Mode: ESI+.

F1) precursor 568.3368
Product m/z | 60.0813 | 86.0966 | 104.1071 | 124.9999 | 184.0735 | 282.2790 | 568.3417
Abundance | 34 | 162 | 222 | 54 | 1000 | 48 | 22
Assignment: Level 3: LPC 22:6 | C30H50NO7P | [M+H]+. RT 5.0 min.
Fragment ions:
- m/z 86.0966 C5H12N+
- m/z 104.1071 C5H14NO+
- m/z 124.9999 C2H6O4P+
- m/z 184.0735 C5H15NO4P+
- m/z 282.2790 C18H36NO+
- m/z 568.3417 C30H51NO7P+ (precursor)

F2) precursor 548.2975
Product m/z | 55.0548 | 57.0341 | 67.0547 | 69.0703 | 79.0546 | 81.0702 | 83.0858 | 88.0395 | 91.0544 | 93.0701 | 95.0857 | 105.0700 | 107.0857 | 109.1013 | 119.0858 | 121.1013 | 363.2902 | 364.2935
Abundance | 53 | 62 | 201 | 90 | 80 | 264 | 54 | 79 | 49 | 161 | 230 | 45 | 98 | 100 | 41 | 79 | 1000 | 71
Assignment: Composition C26H47NO9P+; not identified further. Likely class: Glycerophospholipids. RT 5.0 min.
Fragment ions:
- m/z 55.0548 C4H7+
- m/z 57.0341 C3H5O+
- m/z 67.0547 C5H7+
- m/z 69.0703 C5H9+
- m/z 79.0546 C6H7+
- m/z 81.0702 C6H9+
- m/z 83.0858 C6H11+
- m/z 88.0395 C3H6NO2+
- m/z 91.0544 C7H7+
- m/z 93.0701 C7H9+
- m/z 95.0857 C7H11+
- m/z 105.0700 C8H9+
- m/z 107.0857 C8H11+
- m/z 109.1013 C8H13+
- m/z 119.0858 C9H11+
- m/z 363.2902 C23H39O3+ (loss of C3H8NO6P)

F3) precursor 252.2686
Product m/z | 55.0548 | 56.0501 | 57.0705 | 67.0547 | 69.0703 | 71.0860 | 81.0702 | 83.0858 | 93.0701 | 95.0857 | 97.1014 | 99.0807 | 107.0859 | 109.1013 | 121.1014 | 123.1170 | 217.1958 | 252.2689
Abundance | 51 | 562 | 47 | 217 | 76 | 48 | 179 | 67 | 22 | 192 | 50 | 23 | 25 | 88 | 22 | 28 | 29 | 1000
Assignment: Composition C17H34N+; not identified further. RT 5.1 min.
Fragment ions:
- m/z 55.0548 C4H7+ (loss of C13H27N)
- m/z 56.0501 C3H6N+ (loss of C14H28)
- m/z 57.0705 C4H9+ (loss of C13H25N)
- m/z 67.0547 C5H7+ (loss of C12H27N)
- m/z 69.0703 C5H9+ (loss of C12H25N)
- m/z 71.0860 C5H11+ (loss of C12H23N)
- m/z 81.0702 C6H9+ (loss of C11H25N)
- m/z 83.0858 C6H11+ (loss of C11H23N)
- m/z 95.0857 C7H11+ (loss of C10H23N)
- m/z 97.1014 C7H13+ (loss of C10H21N)
- m/z 107.0859 C8H11+ (loss of C9H23N)
- m/z 109.1013 C8H13+ (loss of C9H21N)
- m/z 123.1170 C9H15+ (loss of C8H19N)
- m/z 252.2689 C17H34N+ (precursor)

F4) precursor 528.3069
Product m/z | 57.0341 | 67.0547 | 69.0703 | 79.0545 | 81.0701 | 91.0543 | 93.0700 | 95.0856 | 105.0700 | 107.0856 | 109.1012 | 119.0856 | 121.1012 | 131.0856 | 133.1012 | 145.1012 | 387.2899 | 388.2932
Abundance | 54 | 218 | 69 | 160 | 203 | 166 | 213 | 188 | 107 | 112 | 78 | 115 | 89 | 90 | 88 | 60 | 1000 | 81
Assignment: LPE 22:5, C27H46NO7P, [M+H]+; lysophosphatidylethanolamine by its class-specific fragments. RT 5.1 min.
Fragment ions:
- m/z 57.0341 C3H5O+
- m/z 67.0547 C5H7+
- m/z 69.0703 C5H9+
- m/z 79.0545 C6H7+
- m/z 81.0701 C6H9+
- m/z 91.0543 C7H7+
- m/z 93.0700 C7H9+
- m/z 95.0856 C7H11+
- m/z 105.0700 C8H9+
- m/z 107.0856 C8H11+
- m/z 109.1012 C8H13+
- m/z 119.0856 C9H11+
- m/z 131.0856 C10H11+
- m/z 145.1012 C11H13+
- m/z 387.2899 C25H39O3+ (loss of C2H8NO4P)

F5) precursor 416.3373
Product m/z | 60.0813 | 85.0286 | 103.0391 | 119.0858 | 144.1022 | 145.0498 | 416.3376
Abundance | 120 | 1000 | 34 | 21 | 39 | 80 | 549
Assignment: Lipid: CAR 16:0;O (C23H45NO5, [M+H]+). RT 5.1 min.
Fragment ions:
- m/z 60.0813 C3H10N+
- m/z 85.0286 C4H5O2+
- m/z 145.0498 C6H9O4+
- m/z 416.3376 C23H46NO5+ (precursor)

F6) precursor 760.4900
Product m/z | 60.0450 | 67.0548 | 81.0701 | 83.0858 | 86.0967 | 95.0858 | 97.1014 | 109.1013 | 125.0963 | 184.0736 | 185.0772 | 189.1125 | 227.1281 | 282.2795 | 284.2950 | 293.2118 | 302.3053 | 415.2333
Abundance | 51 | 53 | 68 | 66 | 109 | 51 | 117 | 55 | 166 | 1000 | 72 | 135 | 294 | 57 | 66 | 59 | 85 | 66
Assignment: Precursor ion composition C43H71NO8P+; no structure assigned. RT 5.1 min.
Fragment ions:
- m/z 60.0450 C2H6NO+
- m/z 67.0548 C5H7+
- m/z 81.0701 C6H9+
- m/z 83.0858 C6H11+
- m/z 86.0967 C5H12N+
- m/z 95.0858 C7H11+
- m/z 97.1014 C7H13+
- m/z 109.1013 C8H13+
- m/z 125.0963 C8H13O+
- m/z 184.0736 C5H15NO4P+
- m/z 189.1125 C9H17O4+
- m/z 227.1281 C12H19O4+
- m/z 282.2795 C18H36NO+
- m/z 284.2950 C18H38NO+
- m/z 293.2118 C18H29O3+
- m/z 302.3053 C18H40NO2+

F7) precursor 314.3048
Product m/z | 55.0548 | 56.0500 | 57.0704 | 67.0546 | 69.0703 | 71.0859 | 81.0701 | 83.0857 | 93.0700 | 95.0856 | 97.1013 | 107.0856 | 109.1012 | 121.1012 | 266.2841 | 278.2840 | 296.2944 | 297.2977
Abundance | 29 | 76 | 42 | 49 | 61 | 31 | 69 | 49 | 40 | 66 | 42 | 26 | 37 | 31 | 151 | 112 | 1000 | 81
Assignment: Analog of SPB 17:1;O2; mass difference +28.0313, +C2H4. Ion C19H40NO2+, neutral C19H39NO2. Most simply C2H4 more (chain two carbons longer, or two methyls), position undetermined. The scaffold is a hypothesis. RT 5.2 min.
Fragment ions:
- m/z 55.0548 C4H7+
- m/z 56.0500 C3H6N+
- m/z 57.0704 C4H9+
- m/z 67.0546 C5H7+
- m/z 69.0703 C5H9+
- m/z 71.0859 C5H11+
- m/z 81.0701 C6H9+
- m/z 83.0857 C6H11+
- m/z 93.0700 C7H9+
- m/z 95.0856 C7H11+
- m/z 97.1013 C7H13+
- m/z 107.0856 C8H11+
- m/z 109.1012 C8H13+
- m/z 266.2841 C18H36N+ (loss of CH4O2)
- m/z 278.2840 C19H36N+ (loss of 2 H2O)
- m/z 296.2944 C19H38NO+ (loss of H2O)

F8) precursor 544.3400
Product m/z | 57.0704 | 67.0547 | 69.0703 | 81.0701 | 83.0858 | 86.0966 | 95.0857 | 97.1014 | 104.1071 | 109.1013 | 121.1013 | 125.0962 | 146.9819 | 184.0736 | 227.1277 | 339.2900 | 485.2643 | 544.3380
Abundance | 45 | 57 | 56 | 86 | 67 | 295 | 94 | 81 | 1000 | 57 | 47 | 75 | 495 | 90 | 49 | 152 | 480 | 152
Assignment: Tentative: LPC 18:1 (C26H52NO7P, [M+Na]+). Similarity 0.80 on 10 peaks. RT 5.2 min.
Fragment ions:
- m/z 81.0701 C6H9+
- m/z 83.0858 C6H11+
- m/z 86.0966 C5H12N+
- m/z 95.0857 C7H11+
- m/z 97.1014 C7H13+
- m/z 104.1071 C5H14NO+
- m/z 109.1013 C8H13+
- m/z 146.9819 C2H5NaO4P+
- m/z 339.2900 C21H39O3+
- m/z 485.2643 C23H43NaO7P+ (loss of C3H9N)
- m/z 544.3380 C26H52NNaO7P+ (precursor)

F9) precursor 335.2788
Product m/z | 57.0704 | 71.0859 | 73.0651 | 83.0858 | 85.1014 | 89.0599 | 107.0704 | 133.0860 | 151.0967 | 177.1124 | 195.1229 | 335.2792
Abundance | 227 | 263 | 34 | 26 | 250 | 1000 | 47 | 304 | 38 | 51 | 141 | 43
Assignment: Composition C18H39O5+; not identified further. Likely class: Organooxygen compounds. RT 5.2 min.
Fragment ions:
- m/z 57.0704 C4H9+
- m/z 71.0859 C5H11+
- m/z 85.1014 C6H13+
- m/z 107.0704 C4H11O3+
- m/z 195.1229 C8H19O5+ (loss of C10H20)
- m/z 335.2792 C18H39O5+ (precursor)

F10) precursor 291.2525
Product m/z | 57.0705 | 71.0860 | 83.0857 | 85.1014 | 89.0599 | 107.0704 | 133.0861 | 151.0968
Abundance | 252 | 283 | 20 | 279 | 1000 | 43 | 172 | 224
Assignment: Composition C16H35O4+; not identified further. RT 5.2 min.
Fragment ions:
- m/z 57.0705 C4H9+
- m/z 71.0860 C5H11+
- m/z 85.1014 C6H13+
- m/z 107.0704 C4H11O3+ (loss of C12H24O)
- m/z 151.0968 C6H15O4+ (loss of C10H20)

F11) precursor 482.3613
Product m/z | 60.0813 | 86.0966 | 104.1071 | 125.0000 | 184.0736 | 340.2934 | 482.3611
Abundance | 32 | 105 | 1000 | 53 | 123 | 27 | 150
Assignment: Lipid LPC O-16:0 (C24H52NO6P, [M+H]+), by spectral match. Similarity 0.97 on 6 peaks. RT 5.2 min.
Fragment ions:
- m/z 60.0813 C3H10N+
- m/z 86.0966 C5H12N+
- m/z 104.1071 C5H14NO+
- m/z 125.0000 C2H6O4P+
- m/z 184.0736 C5H15NO4P+
- m/z 482.3611 C24H53NO6P+ (precursor)

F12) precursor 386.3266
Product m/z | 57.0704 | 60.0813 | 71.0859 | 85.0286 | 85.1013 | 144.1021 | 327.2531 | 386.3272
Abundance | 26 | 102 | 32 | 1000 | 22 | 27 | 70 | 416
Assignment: Level 3: CAR 15:0 | C22H43NO4 | [M+H]+. The spectrum gives chain length, not branching or attachment site. RT 5.2 min.
Fragment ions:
- m/z 60.0813 C3H10N+
- m/z 85.0286 C4H5O2+
- m/z 327.2531 C19H35O4+ (loss of C3H9N)
- m/z 386.3272 C22H44NO4+ (precursor)

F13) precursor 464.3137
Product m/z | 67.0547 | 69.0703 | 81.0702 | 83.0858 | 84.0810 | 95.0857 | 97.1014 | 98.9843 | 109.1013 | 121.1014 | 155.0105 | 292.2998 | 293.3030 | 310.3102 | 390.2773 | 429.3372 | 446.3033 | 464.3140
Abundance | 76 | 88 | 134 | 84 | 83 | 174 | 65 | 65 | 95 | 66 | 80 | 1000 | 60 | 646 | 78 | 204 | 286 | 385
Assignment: C23H46NO6P, [M+H]+: LPE O-18:2 or an isomer (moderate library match). RT 5.3 min.
Fragment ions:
- m/z 81.0702 C6H9+
- m/z 83.0858 C6H11+
- m/z 84.0810 C5H10N+
- m/z 95.0857 C7H11+
- m/z 97.1014 C7H13+
- m/z 98.9843 H4O4P+
- m/z 109.1013 C8H13+
- m/z 155.0105 C3H8O5P+
- m/z 292.2998 C20H38N+ (loss of C3H9O6P)
- m/z 310.3102 C20H40NO+ (loss of C3H7O5P)
- m/z 390.2773 C20H41NO4P+ (loss of C3H6O2)
- m/z 464.3140 C23H47NO6P+ (precursor)

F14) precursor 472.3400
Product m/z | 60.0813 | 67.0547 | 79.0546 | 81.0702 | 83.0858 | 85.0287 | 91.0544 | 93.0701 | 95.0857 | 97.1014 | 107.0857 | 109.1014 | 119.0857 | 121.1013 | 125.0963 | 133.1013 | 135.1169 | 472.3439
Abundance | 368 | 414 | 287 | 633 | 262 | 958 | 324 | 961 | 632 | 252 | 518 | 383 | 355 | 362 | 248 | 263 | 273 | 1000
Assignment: Composition C29H46NO4+; not identified further. Likely class: Fatty Acyls. RT 5.3 min.
Fragment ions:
- m/z 60.0813 C3H10N+
- m/z 67.0547 C5H7+
- m/z 79.0546 C6H7+
- m/z 81.0702 C6H9+
- m/z 83.0858 C6H11+
- m/z 85.0287 C4H5O2+
- m/z 91.0544 C7H7+
- m/z 93.0701 C7H9+
- m/z 95.0857 C7H11+
- m/z 97.1014 C7H13+
- m/z 107.0857 C8H11+
- m/z 109.1014 C8H13+
- m/z 119.0857 C9H11+
- m/z 125.0963 C8H13O+
- m/z 135.1169 C10H15+
- m/z 472.3439 C29H46NO4+ (precursor)

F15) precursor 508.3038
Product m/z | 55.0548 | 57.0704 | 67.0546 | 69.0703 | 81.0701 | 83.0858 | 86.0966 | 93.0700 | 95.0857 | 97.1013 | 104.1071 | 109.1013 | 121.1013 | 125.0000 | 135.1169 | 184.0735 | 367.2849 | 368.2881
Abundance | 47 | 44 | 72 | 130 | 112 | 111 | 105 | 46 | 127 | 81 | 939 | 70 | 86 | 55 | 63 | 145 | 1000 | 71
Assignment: Composition C24H47NO8P+; not identified further. RT 5.3 min.
Fragment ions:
- m/z 55.0548 C4H7+
- m/z 57.0704 C4H9+
- m/z 67.0546 C5H7+
- m/z 69.0703 C5H9+
- m/z 81.0701 C6H9+
- m/z 83.0858 C6H11+
- m/z 86.0966 C5H12N+
- m/z 93.0700 C7H9+
- m/z 95.0857 C7H11+
- m/z 97.1013 C7H13+
- m/z 104.1071 C5H14NO+
- m/z 109.1013 C8H13+
- m/z 125.0000 C2H6O4P+
- m/z 135.1169 C10H15+
- m/z 184.0735 C5H15NO4P+
- m/z 367.2849 C22H39O4+ (loss of C2H8NO4P)

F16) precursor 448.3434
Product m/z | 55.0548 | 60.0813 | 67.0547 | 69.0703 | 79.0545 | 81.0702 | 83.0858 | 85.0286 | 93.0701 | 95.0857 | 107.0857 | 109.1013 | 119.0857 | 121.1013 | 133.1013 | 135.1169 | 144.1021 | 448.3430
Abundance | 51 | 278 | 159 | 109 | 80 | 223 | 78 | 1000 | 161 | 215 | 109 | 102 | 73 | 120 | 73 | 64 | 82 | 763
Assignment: [M+H]+ of CAR 20:4, C27H45NO4; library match, given at the level the spectrum supports. RT 5.3 min.
Fragment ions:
- m/z 55.0548 C4H7+
- m/z 60.0813 C3H10N+
- m/z 67.0547 C5H7+
- m/z 69.0703 C5H9+
- m/z 79.0545 C6H7+
- m/z 81.0702 C6H9+
- m/z 83.0858 C6H11+
- m/z 85.0286 C4H5O2+
- m/z 93.0701 C7H9+
- m/z 95.0857 C7H11+
- m/z 107.0857 C8H11+
- m/z 109.1013 C8H13+
- m/z 119.0857 C9H11+
- m/z 135.1169 C10H15+
- m/z 144.1021 C7H14NO2+
- m/z 448.3430 C27H46NO4+ (precursor)

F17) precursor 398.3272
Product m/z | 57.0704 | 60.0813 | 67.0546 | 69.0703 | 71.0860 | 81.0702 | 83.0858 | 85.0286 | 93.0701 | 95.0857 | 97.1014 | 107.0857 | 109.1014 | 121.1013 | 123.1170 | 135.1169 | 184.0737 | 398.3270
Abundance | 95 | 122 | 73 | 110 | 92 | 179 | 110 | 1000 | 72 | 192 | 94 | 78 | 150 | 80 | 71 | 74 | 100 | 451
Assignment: Level 3: CAR 16:1 | C23H43NO4 | [M+H]+. RT 5.4 min.
Fragment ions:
- m/z 57.0704 C4H9+
- m/z 60.0813 C3H10N+
- m/z 67.0546 C5H7+
- m/z 69.0703 C5H9+
- m/z 71.0860 C5H11+
- m/z 81.0702 C6H9+
- m/z 83.0858 C6H11+
- m/z 85.0286 C4H5O2+
- m/z 93.0701 C7H9+
- m/z 95.0857 C7H11+
- m/z 97.1014 C7H13+
- m/z 107.0857 C8H11+
- m/z 109.1014 C8H13+
- m/z 123.1170 C9H15+
- m/z 135.1169 C10H15+
- m/z 184.0737 C9H12O4+•
- m/z 398.3270 C23H44NO4+ (precursor)

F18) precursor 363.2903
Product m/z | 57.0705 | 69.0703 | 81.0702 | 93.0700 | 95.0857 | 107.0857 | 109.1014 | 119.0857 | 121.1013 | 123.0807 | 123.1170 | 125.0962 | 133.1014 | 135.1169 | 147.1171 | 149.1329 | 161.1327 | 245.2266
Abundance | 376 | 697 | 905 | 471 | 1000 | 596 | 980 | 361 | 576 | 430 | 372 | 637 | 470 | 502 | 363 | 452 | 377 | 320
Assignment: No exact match. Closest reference: FA 20:4 ([M+H]+ 305.2475), shifted by +58.0419 (+C3H6O). Likely C23H38O3, observed as [M+H]+. Treat the relationship as a lead only. RT 5.4 min.
Fragment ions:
- m/z 57.0705 C4H9+
- m/z 69.0703 C5H9+
- m/z 81.0702 C6H9+
- m/z 93.0700 C7H9+
- m/z 95.0857 C7H11+
- m/z 107.0857 C8H11+
- m/z 109.1014 C8H13+
- m/z 119.0857 C9H11+
- m/z 123.1170 C9H15+
- m/z 125.0962 C8H13O+
- m/z 135.1169 C10H15+
- m/z 147.1171 C11H15+
- m/z 149.1329 C11H17+
- m/z 161.1327 C12H17+
- m/z 245.2266 C18H29+ (loss of C5H10O3)

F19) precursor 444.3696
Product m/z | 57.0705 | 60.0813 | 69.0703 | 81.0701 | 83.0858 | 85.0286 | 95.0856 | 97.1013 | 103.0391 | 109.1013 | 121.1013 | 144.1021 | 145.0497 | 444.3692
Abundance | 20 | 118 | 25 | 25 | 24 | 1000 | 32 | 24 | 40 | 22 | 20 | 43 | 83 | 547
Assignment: Fragments are those of a acylcarnitine. Mass fits CAR 18:0;O, C25H49NO5, as [M+H]+. RT 5.4 min.
Fragment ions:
- m/z 60.0813 C3H10N+
- m/z 85.0286 C4H5O2+
- m/z 144.1021 C7H14NO2+
- m/z 145.0497 C6H9O4+
- m/z 444.3692 C25H50NO5+ (precursor)

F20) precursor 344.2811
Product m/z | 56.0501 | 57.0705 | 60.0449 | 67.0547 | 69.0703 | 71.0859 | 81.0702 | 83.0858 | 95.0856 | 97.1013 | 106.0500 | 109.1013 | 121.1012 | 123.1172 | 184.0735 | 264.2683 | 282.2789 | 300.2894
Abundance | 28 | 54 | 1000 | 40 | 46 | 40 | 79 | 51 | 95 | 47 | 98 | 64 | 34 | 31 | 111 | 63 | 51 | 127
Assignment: Composition C19H38NO4+; not identified further. Likely class: Carboxylic acids and derivatives. RT 5.4 min.
Fragment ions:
- m/z 57.0705 C4H9+
- m/z 60.0449 C2H6NO+
- m/z 67.0547 C5H7+
- m/z 69.0703 C5H9+
- m/z 81.0702 C6H9+
- m/z 83.0858 C6H11+
- m/z 95.0856 C7H11+
- m/z 97.1013 C7H13+
- m/z 106.0500 C3H8NO3+
- m/z 109.1013 C8H13+
- m/z 264.2683 C18H34N+ (loss of CH4O4)
- m/z 282.2789 C18H36NO+ (loss of CH2O3)
- m/z 300.2894 C18H38NO2+ (loss of CO2)

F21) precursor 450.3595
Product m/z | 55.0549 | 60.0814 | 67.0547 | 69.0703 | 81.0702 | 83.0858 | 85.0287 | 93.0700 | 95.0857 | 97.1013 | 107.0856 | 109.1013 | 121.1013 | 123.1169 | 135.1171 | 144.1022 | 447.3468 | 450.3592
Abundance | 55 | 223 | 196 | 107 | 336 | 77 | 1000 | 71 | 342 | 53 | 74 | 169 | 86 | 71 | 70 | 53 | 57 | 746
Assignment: Composition C27H48NO4+; not identified further. Likely class: Fatty Acyls. RT 5.4 min.
Fragment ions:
- m/z 55.0549 C4H7+
- m/z 60.0814 C3H10N+
- m/z 67.0547 C5H7+
- m/z 69.0703 C5H9+
- m/z 81.0702 C6H9+
- m/z 83.0858 C6H11+
- m/z 85.0287 C4H5O2+
- m/z 93.0700 C7H9+
- m/z 95.0857 C7H11+
- m/z 97.1013 C7H13+
- m/z 107.0856 C8H11+
- m/z 109.1013 C8H13+
- m/z 123.1169 C9H15+
- m/z 135.1171 C10H15+
- m/z 144.1022 C7H14NO2+
- m/z 450.3592 C27H48NO4+ (precursor)

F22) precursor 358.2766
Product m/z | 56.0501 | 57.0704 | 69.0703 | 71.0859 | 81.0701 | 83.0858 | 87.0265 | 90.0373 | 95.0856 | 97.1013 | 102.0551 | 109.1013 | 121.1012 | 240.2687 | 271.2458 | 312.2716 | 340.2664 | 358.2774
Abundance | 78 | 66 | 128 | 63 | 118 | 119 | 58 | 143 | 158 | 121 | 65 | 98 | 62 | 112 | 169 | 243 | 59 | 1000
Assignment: C20H40NO2S+; most likely C20H39NO2S as [M+H]+. No structure assigned. RT 5.4 min.
Structure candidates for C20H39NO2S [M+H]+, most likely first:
- CCCCCCCCCCCCCCCC1NC(C(=O)O)CCS1 (in silico): 0.21
- other: 0.79
Fragment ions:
- m/z 56.0501 C3H6N+
- m/z 57.0704 C4H9+
- m/z 69.0703 C5H9+
- m/z 71.0859 C5H11+
- m/z 81.0701 C6H9+
- m/z 83.0858 C6H11+
- m/z 87.0265 C4H7S+
- m/z 90.0373 C3H8NS+
- m/z 95.0856 C7H11+
- m/z 97.1013 C7H13+
- m/z 102.0551 C4H8NO2+
- m/z 109.1013 C8H13+
- m/z 240.2687 C16H34N+ (loss of C4H6O2S)
- m/z 271.2458 C17H35S+ (loss of C3H5NO2)
- m/z 312.2716 C19H38NS+ (loss of CH2O2)
- m/z 340.2664 C20H38NOS+ (loss of H2O)
- m/z 358.2774 C20H40NO2S+ (precursor)

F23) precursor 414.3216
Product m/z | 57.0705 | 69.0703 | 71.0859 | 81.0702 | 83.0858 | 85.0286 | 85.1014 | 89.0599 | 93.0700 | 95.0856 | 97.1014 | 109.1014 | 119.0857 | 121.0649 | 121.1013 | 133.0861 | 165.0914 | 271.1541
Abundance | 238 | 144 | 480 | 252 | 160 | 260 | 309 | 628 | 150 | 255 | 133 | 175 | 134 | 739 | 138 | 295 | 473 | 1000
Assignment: Composition C23H44NO5+; not identified further. RT 5.4 min.
Fragment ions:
- m/z 57.0705 C4H9+
- m/z 69.0703 C5H9+
- m/z 71.0859 C5H11+
- m/z 81.0702 C6H9+
- m/z 83.0858 C6H11+
- m/z 85.0286 C4H5O2+
- m/z 85.1014 C6H13+
- m/z 93.0700 C7H9+
- m/z 95.0856 C7H11+
- m/z 97.1014 C7H13+
- m/z 109.1014 C8H13+
- m/z 119.0857 C9H11+
- m/z 121.0649 C8H9O+
- m/z 165.0914 C10H13O2+
- m/z 271.1541 C14H23O5+ (loss of C9H21N)

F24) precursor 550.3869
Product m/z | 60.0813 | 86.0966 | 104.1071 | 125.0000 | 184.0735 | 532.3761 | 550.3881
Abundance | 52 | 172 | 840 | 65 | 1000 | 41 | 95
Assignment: [M+H]+ of LPC 20:1, C28H56NO7P (rule-based lipid annotation). RT 5.4 min.
Fragment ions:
- m/z 60.0813 C3H10N+
- m/z 86.0966 C5H12N+
- m/z 104.1071 C5H14NO+
- m/z 125.0000 C2H6O4P+
- m/z 184.0735 C5H15NO4P+
- m/z 532.3761 C28H55NO6P+ (loss of H2O)
- m/z 550.3881 C28H57NO7P+ (precursor)

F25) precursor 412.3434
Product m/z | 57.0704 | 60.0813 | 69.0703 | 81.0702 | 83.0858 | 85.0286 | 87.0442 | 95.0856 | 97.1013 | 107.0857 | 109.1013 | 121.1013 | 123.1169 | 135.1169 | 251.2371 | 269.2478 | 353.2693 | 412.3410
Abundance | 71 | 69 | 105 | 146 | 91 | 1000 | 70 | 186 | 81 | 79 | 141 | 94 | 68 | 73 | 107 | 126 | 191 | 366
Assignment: Lipid: CAR 17:1 (C24H45NO4, [M+H]+). RT 5.5 min.
Fragment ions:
- m/z 57.0704 C4H9+
- m/z 60.0813 C3H10N+
- m/z 69.0703 C5H9+
- m/z 81.0702 C6H9+
- m/z 83.0858 C6H11+
- m/z 85.0286 C4H5O2+
- m/z 87.0442 C4H7O2+
- m/z 95.0856 C7H11+
- m/z 97.1013 C7H13+
- m/z 107.0857 C8H11+
- m/z 109.1013 C8H13+
- m/z 123.1169 C9H15+
- m/z 135.1169 C10H15+
- m/z 251.2371 C17H31O+ (loss of C7H15NO3)
- m/z 269.2478 C17H33O2+ (loss of C7H13NO2)
- m/z 353.2693 C21H37O4+ (loss of C3H9N)
- m/z 412.3410 C24H46NO4+ (precursor)

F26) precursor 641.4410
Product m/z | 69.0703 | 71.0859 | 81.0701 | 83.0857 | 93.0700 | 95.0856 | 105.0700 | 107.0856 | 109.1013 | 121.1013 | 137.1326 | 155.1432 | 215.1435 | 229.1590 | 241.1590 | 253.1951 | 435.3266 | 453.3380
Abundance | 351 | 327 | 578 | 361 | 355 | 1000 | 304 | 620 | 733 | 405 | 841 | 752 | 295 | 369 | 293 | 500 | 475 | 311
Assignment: Composition C39H61O7+; not identified further. RT 5.5 min.
Fragment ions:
- m/z 69.0703 C5H9+
- m/z 71.0859 C5H11+
- m/z 81.0701 C6H9+
- m/z 83.0857 C6H11+
- m/z 93.0700 C7H9+
- m/z 95.0856 C7H11+
- m/z 105.0700 C8H9+
- m/z 107.0856 C8H11+
- m/z 109.1013 C8H13+
- m/z 137.1326 C10H17+
- m/z 155.1432 C10H19O+
- m/z 215.1435 C15H19O+
- m/z 229.1590 C16H21O+
- m/z 241.1590 C17H21O+
- m/z 253.1951 C19H25+
- m/z 435.3266 C30H43O2+
- m/z 453.3380 C30H45O3+ (loss of C9H16O4)

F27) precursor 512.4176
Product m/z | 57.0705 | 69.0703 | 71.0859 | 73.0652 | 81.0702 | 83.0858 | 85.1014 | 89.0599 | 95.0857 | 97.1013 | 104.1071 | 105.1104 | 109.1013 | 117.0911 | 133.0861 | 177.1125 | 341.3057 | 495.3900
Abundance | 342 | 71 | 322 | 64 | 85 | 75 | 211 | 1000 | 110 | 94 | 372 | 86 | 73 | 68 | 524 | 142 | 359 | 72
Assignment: Best ion formula, uncertain: C26H58NO8+. RT 5.5 min.
Fragment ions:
- m/z 57.0705 C4H9+
- m/z 69.0703 C5H9+
- m/z 71.0859 C5H11+
- m/z 73.0652 C4H9O+
- m/z 81.0702 C6H9+
- m/z 83.0858 C6H11+
- m/z 85.1014 C6H13+
- m/z 89.0599 C4H9O2+
- m/z 95.0857 C7H11+
- m/z 97.1013 C7H13+
- m/z 109.1013 C8H13+
- m/z 117.0911 C6H13O2+
- m/z 177.1125 C8H17O4+
- m/z 495.3900 C26H55O8+ (loss of NH3)

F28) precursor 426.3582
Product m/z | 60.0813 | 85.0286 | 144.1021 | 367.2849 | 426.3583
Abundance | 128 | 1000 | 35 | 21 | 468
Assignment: Composition C25H48NO4+; not identified further. RT 5.5 min.
Fragment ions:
- m/z 60.0813 C3H10N+
- m/z 85.0286 C4H5O2+
- m/z 426.3583 C25H48NO4+ (precursor)

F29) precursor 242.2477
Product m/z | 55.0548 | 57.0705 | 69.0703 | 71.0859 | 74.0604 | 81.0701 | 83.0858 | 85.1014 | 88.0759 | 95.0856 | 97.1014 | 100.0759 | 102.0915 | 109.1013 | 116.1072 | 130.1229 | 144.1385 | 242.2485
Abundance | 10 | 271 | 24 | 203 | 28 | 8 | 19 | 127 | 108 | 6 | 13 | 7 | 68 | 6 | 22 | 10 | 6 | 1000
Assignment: C15H32NO+; most likely C15H31NO as [M+H]+. No structure assigned. RT 5.5 min.
Structure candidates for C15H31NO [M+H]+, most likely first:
- Pentadecanamide, CCCCCCCCCCCCCCC(N)=O: 0.21
- N-tridecylacetamide, CCCCCCCCCCCCCNC(C)=O: 0.06
- other: 0.73
Fragment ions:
- m/z 57.0705 C4H9+ (loss of C11H23NO)
- m/z 69.0703 C5H9+ (loss of C10H23NO)
- m/z 71.0859 C5H11+ (loss of C10H21NO)
- m/z 74.0604 C3H8NO+ (loss of C12H24)
- m/z 83.0858 C6H11+ (loss of C9H21NO)
- m/z 85.1014 C6H13+ (loss of C9H19NO)
- m/z 88.0759 C4H10NO+ (loss of C11H22)
- m/z 97.1014 C7H13+ (loss of C8H19NO)
- m/z 102.0915 C5H12NO+ (loss of C10H20)
- m/z 116.1072 C6H14NO+ (loss of C9H18)
- m/z 242.2485 C15H32NO+ (precursor)

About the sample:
Source: Homo sapiens
Acquired on: Q Exactive
This injection: extract: ethanol-water (9:1); method: C18 positive ESI, Q Exactive; clinical group: healthy; material: vagina
Study: Amerindians UrbanizationGradient
Tags: feces, urine, skin, urban
